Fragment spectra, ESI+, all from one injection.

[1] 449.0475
129.140=3;
136.972=3;
138.030=3;
159.006=100 (C7H4NaO3+);
160.009=3;
176.008=7;
177.011=4;
177.016=12 (C7H6NaO4+);
295.021=23 (C14H8NaO6+);
312.024=5;
313.032=56 (C14H10NaO7+);
318.771=3;
319.003=3;
347.238=3;
416.343=3;
432.144=3;
445.690=3;
449.047=69 (C21H14NaO10+ precursor)
Ion C21H14NaO10+, likely [M+Na]+ of C21H14O10; structure open. Likely class: Depsides and depsidones. Confidence 0.95.

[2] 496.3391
104.108=32 (C5H14NO+);
129.102=4;
142.980=4;
184.073=77 (C5H15NO4P+);
223.206=4 (C15H27O+);
227.875=4;
239.903=4;
262.943=4;
262.947=4;
295.891=4;
383.035=4;
439.869=4;
478.328=5 (C24H49NO6P+);
481.552=4;
491.133=7;
492.241=4;
494.663=4;
496.338=100 (C24H51NO7P+ precursor)
[M+H]+ of LPC 16:0, C24H50NO7P (rule-based lipid annotation).

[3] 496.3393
104.108=53 (C5H14NO+);
105.111=3;
135.946=2;
184.011=2;
184.073=82 (C5H15NO4P+);
235.294=2;
293.279=2;
306.093=3;
341.673=2;
367.062=3;
376.035=2;
376.732=2;
390.019=3;
396.975=3;
398.467=2;
478.328=3 (C24H49NO6P+);
478.339=3;
496.339=100 (C24H51NO7P+ precursor)
lysophosphatidylcholine; LPC 16:0; C24H50NO7P; [M+H]+.

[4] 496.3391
104.108=11 (C5H14NO+);
149.186=3;
170.848=3;
184.073=17 (C5H15NO4P+);
292.937=3;
314.698=3;
321.362=3;
332.747=3;
366.679=3;
395.304=3;
418.470=4;
428.269=3 (C23H41O5P+•);
436.976=3;
458.056=3;
478.328=5 (C24H49NO6P+);
489.556=3;
490.177=3;
496.338=100 (C24H51NO7P+ precursor)
[M+H]+ of LPC 16:0, C24H50NO7P (rule-based lipid annotation). Branching and the place of the chain on the backbone are not determined.

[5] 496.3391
104.108=64 (C5H14NO+);
138.944=4;
148.873=4;
184.073=88 (C5H15NO4P+);
202.911=4;
224.895=4;
274.254=4;
285.866=5;
314.190=4;
325.008=4;
341.164=5;
378.773=4;
421.226=4;
437.496=4;
478.328=7 (C24H49NO6P+);
485.891=4;
491.274=4;
496.339=100 (C24H51NO7P+ precursor)
lysophosphatidylcholine; LPC 16:0; C24H50NO7P; [M+H]+. Branching and the place of the chain on the backbone are not determined.

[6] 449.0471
159.005=100 (C7H4NaO3+);
177.016=6 (C7H6NaO4+);
178.188=3;
185.950=3;
208.963=3;
226.104=3;
237.008=4;
248.079=3;
273.752=3;
293.092=3;
295.021=13 (C14H8NaO6+);
312.023=4;
313.031=40 (C14H10NaO7+);
385.260=3;
385.763=3;
388.857=3;
407.362=3;
449.047=14 (C21H14NaO10+ precursor)
Ion C21H14NaO10+, likely [M+Na]+ of C21H14O10; structure open. Likely class: Depsides and depsidones. Confidence 0.95.

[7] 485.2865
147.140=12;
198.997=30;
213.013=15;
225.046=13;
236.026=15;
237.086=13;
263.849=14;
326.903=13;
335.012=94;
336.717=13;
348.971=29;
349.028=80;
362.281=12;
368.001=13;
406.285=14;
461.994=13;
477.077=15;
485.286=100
Unknown.

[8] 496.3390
104.108=73 (C5H14NO+);
133.076=3;
143.958=4;
159.191=4;
184.073=100 (C5H15NO4P+);
185.077=5;
186.933=3;
257.135=3;
290.021=4;
300.272=3;
311.793=4;
370.387=3;
419.014=4;
436.718=4;
463.395=3;
478.328=6;
491.154=4;
496.339=73 (C24H51NO7P+ precursor)
Fragments are those of a lysophosphatidylcholine. Mass fits LPC 16:0, C24H50NO7P, as [M+H]+.

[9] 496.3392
104.108=34 (C5H14NO+);
112.038=3 (C5H6NO2+);
128.898=3;
142.176=3;
184.073=53 (C5H15NO4P+);
206.919=3;
218.260=3;
273.737=3;
286.915=3;
291.987=3;
330.664=3;
330.868=3;
332.704=3;
419.509=3;
439.724=3;
469.211=3;
478.328=5;
496.339=100 (C24H51NO7P+ precursor)
lysophosphatidylcholine; LPC 16:0; C24H50NO7P; [M+H]+.

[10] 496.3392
104.108=54 (C5H14NO+);
120.988=5;
156.934=5;
184.073=100 (C5H15NO4P+);
188.827=5;
200.044=5;
221.206=5;
245.840=5;
249.959=7;
274.085=5;
327.951=5;
328.931=5;
391.711=5;
445.517=5;
459.249=5;
468.063=5;
478.328=9 (C24H49NO6P+);
496.339=80 (C24H51NO7P+ precursor)
Fragments are those of a lysophosphatidylcholine. Mass fits LPC 16:0, C24H50NO7P, as [M+H]+.

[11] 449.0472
102.923=5;
133.842=4;
159.005=100 (C7H4NaO3+);
176.008=6;
176.830=4;
177.016=8 (C7H6NaO4+);
243.181=4;
247.121=4;
293.312=4;
295.021=8 (C14H8NaO6+);
296.024=4;
312.024=17 (C14H9NaO7+•);
313.031=59 (C14H10NaO7+);
353.708=4;
410.026=4;
431.867=4;
432.665=4;
449.048=26 (C21H14NaO10+ precursor)
Ion C21H14NaO10+, likely [M+Na]+ of C21H14O10; structure open. Confidence 0.94.

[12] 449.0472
121.988=3;
140.982=3;
141.036=3;
159.005=100 (C7H4NaO3+);
176.008=20 (C7H5NaO4+•);
177.016=9 (C7H6NaO4+);
186.230=3;
214.802=3;
295.021=27 (C14H8NaO6+);
312.023=17 (C14H9NaO7+•);
312.992=3;
313.031=80 (C14H10NaO7+);
314.035=4;
341.829=3;
363.140=3;
388.084=3;
396.223=2;
449.047=81 (C21H14NaO10+ precursor)
Ion C21H14NaO10+, likely [M+Na]+ of C21H14O10; structure open. Confidence 0.96.

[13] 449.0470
133.134=4;
156.181=4;
159.005=100 (C7H4NaO3+);
160.161=3;
169.867=4;
176.008=13 (C7H5NaO4+•);
177.016=14 (C7H6NaO4+);
201.023=4;
286.852=4;
293.201=4;
295.021=42 (C14H8NaO6+);
313.031=68 (C14H10NaO7+);
376.211=4;
391.773=3;
418.301=4;
425.065=4;
428.395=4;
449.047=38 (C21H14NaO10+ precursor)
Ion C21H14NaO10+, likely [M+Na]+ of C21H14O10; structure open. Confidence 0.94.

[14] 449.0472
111.098=3;
159.006=100 (C7H4NaO3+);
160.009=3;
176.008=10 (C7H5NaO4+•);
177.016=13 (C7H6NaO4+);
190.958=3;
226.785=3;
238.843=2;
270.252=3;
286.235=2;
295.021=21 (C14H8NaO6+);
312.023=5;
313.031=50 (C14H10NaO7+);
331.938=2;
344.314=3;
384.242=3;
402.352=3;
449.047=94 (C21H14NaO10+ precursor)
Ion C21H14NaO10+, likely [M+Na]+ of C21H14O10; structure open. Confidence 0.97.

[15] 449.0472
111.133=2;
133.968=2;
159.006=100 (C7H4NaO3+);
160.009=4;
176.008=13 (C7H5NaO4+•);
177.016=11 (C7H6NaO4+);
208.044=3;
211.829=2;
217.003=2;
286.314=2;
295.021=25 (C14H8NaO6+);
312.024=12 (C14H9NaO7+•);
313.031=51 (C14H10NaO7+);
337.044=2;
385.153=3;
393.838=2;
431.003=2;
449.047=63 (C21H14NaO10+ precursor)
Ion C21H14NaO10+, likely [M+Na]+ of C21H14O10; structure open. Likely class: Depsides and depsidones. Confidence 0.96.

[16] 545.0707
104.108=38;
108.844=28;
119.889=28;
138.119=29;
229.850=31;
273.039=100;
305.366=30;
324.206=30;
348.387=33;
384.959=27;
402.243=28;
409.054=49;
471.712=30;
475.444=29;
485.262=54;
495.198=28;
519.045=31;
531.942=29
No annotation.

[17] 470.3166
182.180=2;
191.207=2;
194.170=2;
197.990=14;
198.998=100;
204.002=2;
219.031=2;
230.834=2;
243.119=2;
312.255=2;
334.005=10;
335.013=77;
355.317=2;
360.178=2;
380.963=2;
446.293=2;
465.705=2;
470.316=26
Unknown.

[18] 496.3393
104.108=67 (C5H14NO+);
159.043=2;
184.073=100 (C5H15NO4P+);
185.077=3;
214.127=2;
251.315=2;
282.725=2;
293.342=2;
313.273=2;
315.084=2;
336.820=2;
350.213=2;
373.059=2;
383.430=2;
435.189=2;
474.043=2;
478.328=8 (C24H49NO6P+);
496.339=56 (C24H51NO7P+ precursor)
LPC 16:0, C24H50NO7P, [M+H]+; lysophosphatidylcholine by its class-specific fragments.

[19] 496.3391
104.108=35 (C5H14NO+);
110.994=3;
114.031=3 (CH9NO3P+);
130.970=3;
151.843=3;
184.073=44 (C5H15NO4P+);
238.027=3;
242.277=3;
263.805=4;
273.191=3;
282.891=3;
366.966=3;
383.952=3;
392.655=3;
449.495=3;
453.300=3;
458.961=3;
496.339=100 (C24H51NO7P+ precursor)
Level 3: LPC 16:0 | C24H50NO7P | [M+H]+.

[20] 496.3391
100.937=5;
104.108=74 (C5H14NO+);
115.956=5;
150.144=6;
158.867=5;
184.073=100 (C5H15NO4P+);
196.226=7;
226.186=5;
246.978=6;
315.954=5;
350.673=5;
389.992=7;
410.123=5;
445.722=6;
467.678=6;
478.328=7 (C24H49NO6P+);
482.420=6;
496.338=40 (C24H51NO7P+ precursor)
lysophosphatidylcholine; LPC 16:0; C24H50NO7P; [M+H]+.

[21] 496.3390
104.108=46 (C5H14NO+);
144.946=7;
184.073=100 (C5H15NO4P+);
237.950=8;
240.077=7;
261.715=7;
274.858=7;
308.778=7;
318.077=7;
324.166=7;
329.717=7;
339.257=8;
356.081=7;
356.202=7;
470.524=7;
482.189=7;
491.150=10;
496.338=27 (C24H51NO7P+ precursor)
lysophosphatidylcholine; LPC 16:0; C24H50NO7P; [M+H]+.

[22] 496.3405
104.108=53 (C5H14NO+);
117.941=3;
184.073=100 (C5H15NO4P+);
201.801=3;
255.187=3;
258.110=4;
301.767=3;
323.126=3;
346.657=3;
350.081=3;
358.331=3;
367.194=4;
367.699=3;
422.200=4;
450.729=4;
474.222=3;
478.328=16 (C24H49NO6P+);
496.339=62 (C24H51NO7P+ precursor)
[M+H]+ of LPC 16:0, C24H50NO7P (rule-based lipid annotation).

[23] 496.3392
104.108=42 (C5H14NO+);
110.849=3;
116.130=3;
145.883=3;
184.073=56 (C5H15NO4P+);
205.917=3;
216.011=3;
222.058=3;
250.282=3;
253.313=3;
308.751=3;
417.274=3;
421.452=4;
478.328=19 (C24H49NO6P+);
483.437=3;
491.123=3;
491.153=3;
496.338=100 (C24H51NO7P+ precursor)
LPC 16:0, C24H50NO7P, [M+H]+; lysophosphatidylcholine by its class-specific fragments.

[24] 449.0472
159.005=100 (C7H4NaO3+);
176.008=6;
177.016=21 (C7H6NaO4+);
188.076=3;
205.076=3;
295.021=23 (C14H8NaO6+);
302.976=3;
304.908=3;
312.023=12 (C14H9NaO7+•);
313.031=52 (C14H10NaO7+);
313.288=3;
329.924=3;
354.678=3;
358.087=3;
408.740=3;
411.330=3;
417.013=3;
449.047=41 (C21H14NaO10+ precursor)
Ion C21H14NaO10+, likely [M+Na]+ of C21H14O10; structure open. Confidence 0.96.

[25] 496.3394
104.108=57 (C5H14NO+);
119.846=2;
125.001=2;
137.950=2;
167.980=2;
184.073=100 (C5H15NO4P+);
185.077=2;
220.967=2;
247.260=2;
293.201=2;
310.293=2;
313.273=2;
360.059=2;
464.690=2;
478.328=12 (C24H49NO6P+);
485.685=2;
491.148=2;
496.339=78 (C24H51NO7P+ precursor)
[M+H]+ of LPC 16:0, C24H50NO7P (rule-based lipid annotation).

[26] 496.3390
104.108=67 (C5H14NO+);
113.846=4;
118.902=5;
124.071=4;
149.057=4;
153.941=4;
181.046=4;
184.012=4;
184.073=97 (C5H15NO4P+);
234.182=4;
243.900=4;
287.967=4;
296.209=4;
388.910=4;
418.837=4;
476.005=4;
478.328=23 (C24H49NO6P+);
496.339=100 (C24H51NO7P+ precursor)
Level 3: LPC 16:0 | C24H50NO7P | [M+H]+.

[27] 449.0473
107.080=2;
159.006=100 (C7H4NaO3+);
163.094=3;
176.008=13 (C7H5NaO4+•);
177.016=5 (C7H6NaO4+);
199.251=3;
240.110=3;
266.003=3;
278.830=2;
286.893=2;
292.978=3;
295.021=22 (C14H8NaO6+);
313.031=46 (C14H10NaO7+);
314.035=3;
322.059=2;
383.099=3;
397.416=3;
449.047=46 (C21H14NaO10+ precursor)
Ion C21H14NaO10+, likely [M+Na]+ of C21H14O10; structure open. Confidence 0.96.

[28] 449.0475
159.005=100 (C7H4NaO3+);
160.009=3;
176.008=23 (C7H5NaO4+•);
177.016=12 (C7H6NaO4+);
178.961=3;
180.980=3;
245.302=3;
257.940=3;
258.891=3;
295.021=17 (C14H8NaO6+);
304.021=3;
312.023=4;
313.031=55 (C14H10NaO7+);
324.911=3;
335.935=3;
368.290=3;
443.371=3;
449.047=40 (C21H14NaO10+ precursor)
Ion C21H14NaO10+, likely [M+Na]+ of C21H14O10; structure open. Confidence 0.96.

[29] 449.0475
132.972=2;
132.977=2;
159.006=100 (C7H4NaO3+);
171.154=2;
176.008=8;
177.016=19 (C7H6NaO4+);
211.187=2;
224.769=2;
295.021=25 (C14H8NaO6+);
310.995=4;
312.024=12 (C14H9NaO7+•);
313.031=79 (C14H10NaO7+);
314.035=4;
317.857=2;
328.037=2;
340.154=2;
420.966=2;
449.047=64 (C21H14NaO10+ precursor)
Ion C21H14NaO10+, likely [M+Na]+ of C21H14O10; structure open. Likely class: Depsides and depsidones. Confidence 0.97.

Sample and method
Species: Bathymodiolus puteoserpentis
Study design: On-tissue MALDI imaging MS/MS of cryosections from the deep-sea mussel Bathymodiolus puteoserpentis and its intracellular symbiotic bacteria. The assay supports annotation of host and symbiont metabolites within the metaFISH spatial metabolomics pipeline. No treatment groups are compared.
Method: AP-MALDI imaging, DHB matrix, positive mode
Dataset: MetaboLights MTBLS805 - GNPS Spatial metabolomics of in situ, host-microbe interactions (On-tissue MALDI imaging MS/MS assay)
Keywords: GNPS Metabolomics MetaboLights
